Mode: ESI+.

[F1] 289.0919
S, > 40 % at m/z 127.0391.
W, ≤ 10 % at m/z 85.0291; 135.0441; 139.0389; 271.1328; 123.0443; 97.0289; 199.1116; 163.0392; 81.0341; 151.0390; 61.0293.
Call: Composition C12H17O8+; not identified further. Estimated probability 1.00. CE 27.5.
Peaks: 85.0291 = C4H5O2+; 127.0391 = C6H7O3+; 135.0441 = C8H7O2+

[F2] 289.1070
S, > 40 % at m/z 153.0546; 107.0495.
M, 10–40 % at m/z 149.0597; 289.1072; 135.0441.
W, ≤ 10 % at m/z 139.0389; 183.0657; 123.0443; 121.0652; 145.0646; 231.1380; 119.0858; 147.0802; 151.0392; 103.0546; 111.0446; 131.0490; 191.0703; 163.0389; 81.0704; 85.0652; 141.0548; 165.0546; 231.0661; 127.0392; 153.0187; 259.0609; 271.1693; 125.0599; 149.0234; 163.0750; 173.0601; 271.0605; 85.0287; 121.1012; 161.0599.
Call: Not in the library, but it fragments like Afzelechin (Oc1ccc(C2Oc3cc(O)cc(O)c3CC2O)cc1) offset by +14.0157 = +CH2. Likely C16H16O5, observed as [M+H]+. The scaffold is a hypothesis. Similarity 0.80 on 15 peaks. CE 27.5.
Peaks: 103.0546 = C8H7+; 107.0495 = C7H7O+; 111.0446 = C6H7O2+; 121.0652 = C8H9O+; 123.0443 = C7H7O2+; 125.0599 = C7H9O2+; 131.0490 = C9H7O+; 135.0441 = C8H7O2+; 139.0389 = C7H7O3+; 145.0646 = C10H9O+; 147.0802 = C10H11O+; 149.0597 = C9H9O2+; 153.0546 = C8H9O3+; 161.0599 = C10H9O2+; 163.0389 = C9H7O3+; 163.0750 = C10H11O2+; 173.0601 = C11H9O2+; 183.0657 = C9H11O4+; 191.0703 = C11H11O3+; 289.1072 = C16H17O5+ (precursor)

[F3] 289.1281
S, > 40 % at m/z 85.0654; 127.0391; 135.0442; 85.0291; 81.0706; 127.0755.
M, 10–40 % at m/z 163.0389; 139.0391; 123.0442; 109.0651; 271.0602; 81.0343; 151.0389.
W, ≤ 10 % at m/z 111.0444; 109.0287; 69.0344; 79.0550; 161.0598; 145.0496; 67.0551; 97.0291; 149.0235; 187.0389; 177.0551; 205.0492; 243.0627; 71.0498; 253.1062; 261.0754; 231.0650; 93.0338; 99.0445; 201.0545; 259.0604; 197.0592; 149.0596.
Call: Composition C13H21O7+; not identified further. Estimated probability 0.99. CE 27.5.
Peaks: 67.0551 = C5H7+; 69.0344 = C4H5O+; 79.0550 = C6H7+; 81.0343 = C5H5O+; 81.0706 = C6H9+; 85.0291 = C4H5O2+; 85.0654 = C5H9O+; 97.0291 = C5H5O2+; 109.0287 = C6H5O2+; 109.0651 = C7H9O+; 111.0444 = C6H7O2+; 123.0442 = C7H7O2+; 127.0391 = C6H7O3+; 127.0755 = C7H11O2+; 135.0442 = C8H7O2+; 139.0391 = C7H7O3+; 145.0496 = C6H9O4+; 149.0235 = C8H5O3+; 151.0389 = C8H7O3+; 161.0598 = C10H9O2+; 177.0551 = C10H9O3+; 187.0389 = C11H7O3+; 205.0492 = C11H9O4+

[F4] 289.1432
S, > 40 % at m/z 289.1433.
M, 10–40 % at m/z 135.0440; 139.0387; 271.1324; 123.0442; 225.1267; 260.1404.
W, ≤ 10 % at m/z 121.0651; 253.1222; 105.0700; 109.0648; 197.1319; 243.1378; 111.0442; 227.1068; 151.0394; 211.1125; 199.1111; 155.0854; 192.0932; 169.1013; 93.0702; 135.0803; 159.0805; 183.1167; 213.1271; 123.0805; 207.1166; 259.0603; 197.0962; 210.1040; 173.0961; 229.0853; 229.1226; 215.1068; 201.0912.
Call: Composition C17H21O4+; not identified further. Estimated probability 0.98. CE 27.5.
Peaks: 93.0702 = C7H9+; 105.0700 = C8H9+; 109.0648 = C7H9O+; 111.0442 = C6H7O2+; 121.0651 = C8H9O+; 123.0442 = C7H7O2+; 123.0805 = C8H11O+; 135.0440 = C8H7O2+; 135.0803 = C9H11O+; 139.0387 = C7H7O3+; 151.0394 = C8H7O3+; 155.0854 = C12H11+; 159.0805 = C11H11O+; 169.1013 = C13H13+; 173.0961 = C12H13O+; 183.1167 = C14H15+; 192.0932 = C15H12+•; 197.0962 = C14H13O+; 197.1319 = C15H17+; 199.1111 = C14H15O+; 201.0912 = C13H13O2+; 207.1166 = C16H15+; 210.1040 = C15H14O+•; 211.1125 = C15H15O+; 213.1271 = C15H17O+; 215.1068 = C14H15O2+; 225.1267 = C16H17O+; 227.1068 = C15H15O2+; 229.0853 = C14H13O3+; 229.1226 = C15H17O2+; 243.1378 = C16H19O2+; 253.1222 = C17H17O2+; 260.1404 = C16H20O3+•; 271.1324 = C17H19O3+; 289.1433 = C17H21O4+ (precursor)

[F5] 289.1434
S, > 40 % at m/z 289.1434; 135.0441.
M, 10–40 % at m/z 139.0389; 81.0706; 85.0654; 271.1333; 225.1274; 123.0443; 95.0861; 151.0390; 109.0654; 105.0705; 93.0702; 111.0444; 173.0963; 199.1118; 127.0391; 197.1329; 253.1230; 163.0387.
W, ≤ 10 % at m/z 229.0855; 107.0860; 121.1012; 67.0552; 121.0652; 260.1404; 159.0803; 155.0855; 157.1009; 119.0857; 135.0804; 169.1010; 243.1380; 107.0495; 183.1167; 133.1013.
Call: Composition C17H21O4+; not identified further. Estimated probability 0.99. CE 27.5.
Peaks: 67.0552 = C5H7+; 81.0706 = C6H9+; 85.0654 = C5H9O+; 93.0702 = C7H9+; 95.0861 = C7H11+; 105.0705 = C8H9+; 107.0495 = C7H7O+; 107.0860 = C8H11+; 109.0654 = C7H9O+; 111.0444 = C6H7O2+; 119.0857 = C9H11+; 121.0652 = C8H9O+; 121.1012 = C9H13+; 123.0443 = C7H7O2+; 127.0391 = C6H7O3+; 133.1013 = C10H13+; 135.0441 = C8H7O2+; 135.0804 = C9H11O+; 139.0389 = C7H7O3+; 151.0390 = C8H7O3+; 155.0855 = C12H11+; 157.1009 = C12H13+; 159.0803 = C11H11O+; 163.0387 = C9H7O3+; 169.1010 = C13H13+; 173.0963 = C12H13O+; 183.1167 = C14H15+; 197.1329 = C15H17+; 199.1118 = C14H15O+; 225.1274 = C16H17O+; 229.0855 = C14H13O3+; 243.1380 = C16H19O2+; 253.1230 = C17H17O2+; 260.1404 = C16H20O3+•; 271.1333 = C17H19O3+; 289.1434 = C17H21O4+ (precursor)

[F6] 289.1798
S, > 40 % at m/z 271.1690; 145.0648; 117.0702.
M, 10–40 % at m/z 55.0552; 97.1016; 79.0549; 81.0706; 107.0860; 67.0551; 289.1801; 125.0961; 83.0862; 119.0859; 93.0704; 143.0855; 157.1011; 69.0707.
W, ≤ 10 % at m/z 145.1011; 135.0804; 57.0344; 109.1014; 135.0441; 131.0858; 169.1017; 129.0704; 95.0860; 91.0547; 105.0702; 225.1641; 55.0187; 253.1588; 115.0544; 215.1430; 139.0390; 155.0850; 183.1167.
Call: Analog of FA 18:4;O; mass difference -4.0313, -H4. Likely C18H24O3, observed as [M+H]+. Reads as four fewer hydrogens (two more double bonds or rings). The link is tentative. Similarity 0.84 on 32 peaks. CE 27.5.
Peaks: 55.0187 = C3H3O+; 55.0552 = C4H7+; 67.0551 = C5H7+; 69.0707 = C5H9+; 79.0549 = C6H7+; 81.0706 = C6H9+; 83.0862 = C6H11+; 91.0547 = C7H7+; 93.0704 = C7H9+; 95.0860 = C7H11+; 97.1016 = C7H13+; 105.0702 = C8H9+; 107.0860 = C8H11+; 109.1014 = C8H13+; 115.0544 = C9H7+; 117.0702 = C9H9+; 119.0859 = C9H11+; 125.0961 = C8H13O+; 129.0704 = C10H9+; 131.0858 = C10H11+; 135.0804 = C9H11O+; 143.0855 = C11H11+; 145.0648 = C10H9O+; 145.1011 = C11H13+; 155.0850 = C12H11+; 157.1011 = C12H13+; 169.1017 = C13H13+; 225.1641 = C17H21+; 253.1588 = C18H21O+; 271.1690 = C18H23O2+; 289.1801 = C18H25O3+ (precursor)

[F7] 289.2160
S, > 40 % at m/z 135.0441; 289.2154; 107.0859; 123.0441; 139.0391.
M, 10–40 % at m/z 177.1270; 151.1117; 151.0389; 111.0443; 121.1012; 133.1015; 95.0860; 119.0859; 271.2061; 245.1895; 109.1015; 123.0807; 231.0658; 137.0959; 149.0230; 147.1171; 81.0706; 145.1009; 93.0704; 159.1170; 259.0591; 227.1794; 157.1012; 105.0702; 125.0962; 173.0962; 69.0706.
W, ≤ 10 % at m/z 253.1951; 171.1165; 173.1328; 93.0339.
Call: Composition C19H29O2+; not identified further. Estimated probability 0.99. CE 27.5.
Peaks: 69.0706 = C5H9+; 81.0706 = C6H9+; 93.0339 = C6H5O+; 93.0704 = C7H9+; 95.0860 = C7H11+; 105.0702 = C8H9+; 107.0859 = C8H11+; 109.1015 = C8H13+; 111.0443 = C6H7O2+; 119.0859 = C9H11+; 121.1012 = C9H13+; 123.0441 = C7H7O2+; 123.0807 = C8H11O+; 125.0962 = C8H13O+; 133.1015 = C10H13+; 135.0441 = C8H7O2+; 137.0959 = C9H13O+; 145.1009 = C11H13+; 147.1171 = C11H15+; 151.1117 = C10H15O+; 157.1012 = C12H13+; 159.1170 = C12H15+; 171.1165 = C13H15+; 173.0962 = C12H13O+; 173.1328 = C13H17+; 177.1270 = C12H17O+; 227.1794 = C17H23+; 245.1895 = C17H25O+; 253.1951 = C19H25+; 271.2061 = C19H27O+; 289.2154 = C19H29O2+ (precursor)

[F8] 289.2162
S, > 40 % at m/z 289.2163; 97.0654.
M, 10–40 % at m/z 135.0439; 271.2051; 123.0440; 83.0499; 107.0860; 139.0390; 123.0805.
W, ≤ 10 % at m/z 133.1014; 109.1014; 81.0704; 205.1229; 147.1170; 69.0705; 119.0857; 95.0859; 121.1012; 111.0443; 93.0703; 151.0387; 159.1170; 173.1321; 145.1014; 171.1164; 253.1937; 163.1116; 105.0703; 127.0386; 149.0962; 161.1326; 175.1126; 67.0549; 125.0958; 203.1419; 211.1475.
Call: Composition C19H29O2+; not identified further. Estimated probability 1.00. CE 27.5.
Peaks: 67.0549 = C5H7+; 69.0705 = C5H9+; 81.0704 = C6H9+; 83.0499 = C5H7O+; 93.0703 = C7H9+; 95.0859 = C7H11+; 97.0654 = C6H9O+; 105.0703 = C8H9+; 107.0860 = C8H11+; 109.1014 = C8H13+; 111.0443 = C6H7O2+; 119.0857 = C9H11+; 121.1012 = C9H13+; 123.0440 = C7H7O2+; 123.0805 = C8H11O+; 125.0958 = C8H13O+; 133.1014 = C10H13+; 135.0439 = C8H7O2+; 145.1014 = C11H13+; 147.1170 = C11H15+; 149.0962 = C10H13O+; 159.1170 = C12H15+; 161.1326 = C12H17+; 163.1116 = C11H15O+; 171.1164 = C13H15+; 173.1321 = C13H17+; 175.1126 = C12H15O+; 205.1229 = C13H17O2+; 211.1475 = C16H19+; 271.2051 = C19H27O+; 289.2163 = C19H29O2+ (precursor)

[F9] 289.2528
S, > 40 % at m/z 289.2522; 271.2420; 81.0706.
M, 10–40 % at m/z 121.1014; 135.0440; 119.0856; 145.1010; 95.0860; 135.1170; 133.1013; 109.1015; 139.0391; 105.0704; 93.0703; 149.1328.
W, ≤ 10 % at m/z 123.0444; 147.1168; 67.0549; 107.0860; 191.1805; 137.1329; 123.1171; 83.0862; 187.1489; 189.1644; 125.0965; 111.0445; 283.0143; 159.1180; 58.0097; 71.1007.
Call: Composition C20H33O+; not identified further. Estimated probability 1.00. CE 27.5.
Peaks: 67.0549 = C5H7+; 81.0706 = C6H9+; 83.0862 = C6H11+; 93.0703 = C7H9+; 95.0860 = C7H11+; 105.0704 = C8H9+; 107.0860 = C8H11+; 109.1015 = C8H13+; 119.0856 = C9H11+; 121.1014 = C9H13+; 123.1171 = C9H15+; 125.0965 = C8H13O+; 133.1013 = C10H13+; 135.1170 = C10H15+; 137.1329 = C10H17+; 145.1010 = C11H13+; 147.1168 = C11H15+; 149.1328 = C11H17+; 187.1489 = C14H19+; 189.1644 = C14H21+; 191.1805 = C14H23+; 271.2420 = C20H31+; 289.2522 = C20H33O+ (precursor)

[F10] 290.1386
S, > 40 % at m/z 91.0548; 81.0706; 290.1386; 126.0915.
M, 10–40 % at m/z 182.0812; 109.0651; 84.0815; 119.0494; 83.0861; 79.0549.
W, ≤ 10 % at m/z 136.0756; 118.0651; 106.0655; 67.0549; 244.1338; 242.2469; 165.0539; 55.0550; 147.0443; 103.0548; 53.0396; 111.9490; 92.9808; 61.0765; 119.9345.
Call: Composition C16H20NO4+; not identified further. Estimated probability 0.99. CE 27.5.
Peaks: 67.0549 = C5H7+; 79.0549 = C6H7+; 81.0706 = C6H9+; 83.0861 = C6H11+; 84.0815 = C5H10N+; 91.0548 = C7H7+; 106.0655 = C7H8N+; 109.0651 = C7H9O+; 118.0651 = C8H8N+; 119.0494 = C8H7O+; 126.0915 = C7H12NO+; 136.0756 = C8H10NO+; 182.0812 = C9H12NO3+; 244.1338 = C15H18NO2+; 290.1386 = C16H20NO4+ (precursor)
Chance of each structure for C16H19NO4 [M+H]+: C#CCCCCC(=O)NC(c1ccccc1)C(O)C(=O)O (in silico): 0.12; CC=C(C)C=CC(=O)NC(c1ccccc1)C(O)C(=O)O (in silico): 0.03; something else: 0.85

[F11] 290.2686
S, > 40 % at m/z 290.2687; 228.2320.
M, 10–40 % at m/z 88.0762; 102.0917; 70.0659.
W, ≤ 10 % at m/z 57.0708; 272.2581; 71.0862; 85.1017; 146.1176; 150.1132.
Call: Composition C16H36NO3+; not identified further. Estimated probability 1.00. CE 27.5.
Peaks: 57.0708 = C4H9+; 70.0659 = C4H8N+; 88.0762 = C4H10NO+; 102.0917 = C5H12NO+; 228.2320 = C14H30NO+; 272.2581 = C16H34NO2+; 290.2687 = C16H36NO3+ (precursor)

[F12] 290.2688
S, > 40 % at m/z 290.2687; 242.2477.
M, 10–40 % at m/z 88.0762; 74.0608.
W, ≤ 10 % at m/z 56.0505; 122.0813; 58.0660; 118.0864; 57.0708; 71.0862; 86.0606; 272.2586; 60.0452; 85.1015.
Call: Ion C16H36NO3+, likely [M+H]+ of C16H35NO3; structure open. Estimated probability 0.90. CE 27.5.
Peaks: 56.0505 = C3H6N+; 57.0708 = C4H9+; 58.0660 = C3H8N+; 71.0862 = C5H11+; 74.0608 = C3H8NO+; 86.0606 = C4H8NO+; 88.0762 = C4H10NO+; 118.0864 = C5H12NO2+; 122.0813 = C4H12NO3+; 242.2477 = C15H32NO+; 272.2586 = C16H34NO2+; 290.2687 = C16H36NO3+ (precursor)
Chance of each structure for C16H35NO3 [M+H]+: N,N-bis(2-hydroxyethyl)dodecan-1-amine oxide, CCCCCCCCCCCC[N+]([O-])(CCO)CCO: 0.49; something else: 0.51

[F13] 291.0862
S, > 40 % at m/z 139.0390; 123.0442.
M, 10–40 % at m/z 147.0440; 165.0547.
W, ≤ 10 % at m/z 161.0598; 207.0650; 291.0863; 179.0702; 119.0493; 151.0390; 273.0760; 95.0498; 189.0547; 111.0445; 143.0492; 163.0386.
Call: C15H14O6, seen as [M+H]+. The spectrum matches epicatechin, Oc1cc(O)c2c(c1)OC(c1ccc(O)c(O)c1)C(O)C2 (MSI level 2). Ambiguous: 3`,4,4`,5,7-Pentahydroxyflavan (Oc1cc(O)c2c(c1)OC(c1ccc(O)c(O)c1)CC2O) fits too. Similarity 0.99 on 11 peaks. CE 27.5.
Peaks: 119.0493 = C8H7O+; 123.0442 = C7H7O2+; 139.0390 = C7H7O3+; 147.0440 = C9H7O2+; 151.0390 = C8H7O3+; 161.0598 = C10H9O2+; 163.0386 = C9H7O3+; 165.0547 = C9H9O3+; 179.0702 = C10H11O3+; 189.0547 = C11H9O3+; 207.0650 = C11H11O4+; 291.0863 = C15H15O6+ (precursor)

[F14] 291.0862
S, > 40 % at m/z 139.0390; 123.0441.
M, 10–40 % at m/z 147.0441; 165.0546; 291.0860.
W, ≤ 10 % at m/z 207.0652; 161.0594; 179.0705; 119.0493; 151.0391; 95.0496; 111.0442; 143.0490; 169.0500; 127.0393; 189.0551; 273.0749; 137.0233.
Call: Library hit: epicatechin; C15H14O6; [M+H]+; Oc1cc(O)c2c(c1)OC(c1ccc(O)c(O)c1)C(O)C2. Ambiguous: 3`,4,4`,5,7-Pentahydroxyflavan (Oc1cc(O)c2c(c1)OC(c1ccc(O)c(O)c1)CC2O) fits too. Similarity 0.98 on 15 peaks. CE 27.5.
Peaks: 95.0496 = C6H7O+; 111.0442 = C6H7O2+; 119.0493 = C8H7O+; 123.0441 = C7H7O2+; 127.0393 = C6H7O3+; 137.0233 = C7H5O3+; 139.0390 = C7H7O3+; 143.0490 = C10H7O+; 147.0441 = C9H7O2+; 151.0391 = C8H7O3+; 161.0594 = C10H9O2+; 165.0546 = C9H9O3+; 169.0500 = C8H9O4+; 179.0705 = C10H11O3+; 189.0551 = C11H9O3+; 207.0652 = C11H11O4+; 291.0860 = C15H15O6+ (precursor)

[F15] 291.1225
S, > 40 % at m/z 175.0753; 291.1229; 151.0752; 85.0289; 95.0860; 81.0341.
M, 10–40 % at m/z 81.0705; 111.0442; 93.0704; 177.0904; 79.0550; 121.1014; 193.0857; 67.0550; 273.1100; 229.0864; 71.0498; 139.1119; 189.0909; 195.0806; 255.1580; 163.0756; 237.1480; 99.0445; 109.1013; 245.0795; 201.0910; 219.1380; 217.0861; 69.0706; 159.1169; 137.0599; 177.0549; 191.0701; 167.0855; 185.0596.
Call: Composition C16H19O5+; not identified further. Estimated probability 0.98. CE 27.5.
Peaks: 67.0550 = C5H7+; 69.0706 = C5H9+; 71.0498 = C4H7O+; 79.0550 = C6H7+; 81.0341 = C5H5O+; 81.0705 = C6H9+; 85.0289 = C4H5O2+; 93.0704 = C7H9+; 95.0860 = C7H11+; 99.0445 = C5H7O2+; 109.1013 = C8H13+; 111.0442 = C6H7O2+; 121.1014 = C9H13+; 137.0599 = C8H9O2+; 139.1119 = C9H15O+; 151.0752 = C9H11O2+; 159.1169 = C12H15+; 163.0756 = C10H11O2+; 167.0855 = C13H11+; 175.0753 = C11H11O2+; 177.0549 = C10H9O3+; 177.0904 = C11H13O2+; 185.0596 = C12H9O2+; 189.0909 = C12H13O2+; 191.0701 = C11H11O3+; 193.0857 = C11H13O3+; 195.0806 = C14H11O+; 201.0910 = C13H13O2+; 217.0861 = C13H13O3+; 219.1380 = C14H19O2+; 229.0864 = C14H13O3+; 291.1229 = C16H19O5+ (precursor)

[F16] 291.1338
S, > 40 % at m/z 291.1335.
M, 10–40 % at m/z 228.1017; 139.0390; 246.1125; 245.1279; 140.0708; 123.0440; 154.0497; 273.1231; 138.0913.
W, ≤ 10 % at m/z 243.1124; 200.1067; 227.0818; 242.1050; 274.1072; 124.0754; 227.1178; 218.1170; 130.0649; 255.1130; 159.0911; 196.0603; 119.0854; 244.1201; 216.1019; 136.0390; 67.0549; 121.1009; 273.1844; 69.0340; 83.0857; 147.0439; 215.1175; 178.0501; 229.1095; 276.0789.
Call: Ion C15H19N2O4+, likely [M+H]+ of C15H18N2O4; structure open. Estimated probability 0.77. CE 27.5.
Peaks: 67.0549 = C5H7+; 69.0340 = C4H5O+; 83.0857 = C6H11+; 119.0854 = C9H11+; 121.1009 = C9H13+; 123.0440 = C7H7O2+; 124.0754 = C7H10NO+; 130.0649 = C9H8N+; 136.0390 = C7H6NO2+; 138.0913 = C8H12NO+; 139.0390 = C7H7O3+; 140.0708 = C7H10NO2+; 147.0439 = C9H7O2+; 154.0497 = C7H8NO3+; 159.0911 = C10H11N2+; 178.0501 = C9H8NO3+; 196.0603 = C9H10NO4+; 200.1067 = C13H14NO+; 215.1175 = C13H15N2O+; 216.1019 = C13H14NO2+; 218.1170 = C13H16NO2+; 227.0818 = C13H11N2O2+; 227.1178 = C14H15N2O+; 228.1017 = C14H14NO2+; 242.1050 = C14H14N2O2+•; 243.1124 = C14H15N2O2+; 245.1279 = C14H17N2O2+; 246.1125 = C14H16NO3+; 255.1130 = C15H15N2O2+; 273.1231 = C15H17N2O3+; 274.1072 = C15H16NO4+; 291.1335 = C15H19N2O4+ (precursor)

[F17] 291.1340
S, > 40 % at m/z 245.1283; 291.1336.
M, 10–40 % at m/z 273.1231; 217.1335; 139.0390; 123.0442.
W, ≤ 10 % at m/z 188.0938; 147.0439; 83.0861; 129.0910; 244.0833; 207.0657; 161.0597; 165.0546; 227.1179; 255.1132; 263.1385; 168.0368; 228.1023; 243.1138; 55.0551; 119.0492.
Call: Ion C15H19N2O4+, likely [M+H]+ of C15H18N2O4; structure open. Estimated probability 0.85. CE 27.5.
Peaks: 83.0861 = C6H11+; 123.0442 = C7H7O2+; 129.0910 = C7H13O2+; 139.0390 = C7H7O3+; 147.0439 = C9H7O2+; 217.1335 = C13H17N2O+; 245.1283 = C14H17N2O2+; 273.1231 = C15H17N2O3+; 291.1336 = C15H19N2O4+ (precursor)

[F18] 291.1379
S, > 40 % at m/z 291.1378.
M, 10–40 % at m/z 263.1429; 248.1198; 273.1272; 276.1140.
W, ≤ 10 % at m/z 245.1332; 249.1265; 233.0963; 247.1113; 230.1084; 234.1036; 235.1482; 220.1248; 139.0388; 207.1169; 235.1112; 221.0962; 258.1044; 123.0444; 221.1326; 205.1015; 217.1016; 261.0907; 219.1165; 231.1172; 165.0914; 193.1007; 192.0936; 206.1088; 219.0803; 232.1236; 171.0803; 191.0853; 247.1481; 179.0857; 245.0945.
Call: Composition C20H19O2+; not identified further. Estimated probability 1.00. CE 27.5.
Peaks: 123.0444 = C7H7O2+; 165.0914 = C10H13O2+; 171.0803 = C12H11O+; 179.0857 = C14H11+; 191.0853 = C15H11+; 193.1007 = C15H13+; 205.1015 = C16H13+; 207.1169 = C16H15+; 217.1016 = C17H13+; 219.0803 = C16H11O+; 219.1165 = C17H15+; 220.1248 = C17H16+•; 221.0962 = C16H13O+; 221.1326 = C17H17+; 230.1084 = C18H14+•; 231.1172 = C18H15+; 233.0963 = C17H13O+; 234.1036 = C17H14O+•; 235.1112 = C17H15O+; 235.1482 = C18H19+; 245.1332 = C19H17+; 247.1113 = C18H15O+; 247.1481 = C19H19+; 248.1198 = C18H16O+•; 258.1044 = C19H14O+•; 261.0907 = C18H13O2+; 263.1429 = C19H19O+; 273.1272 = C20H17O+; 276.1140 = C19H16O2+•; 291.1378 = C20H19O2+ (precursor)

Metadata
Source given for the study: Taxus wallichiana var. chinensis
MS platform: Q Exactive
Data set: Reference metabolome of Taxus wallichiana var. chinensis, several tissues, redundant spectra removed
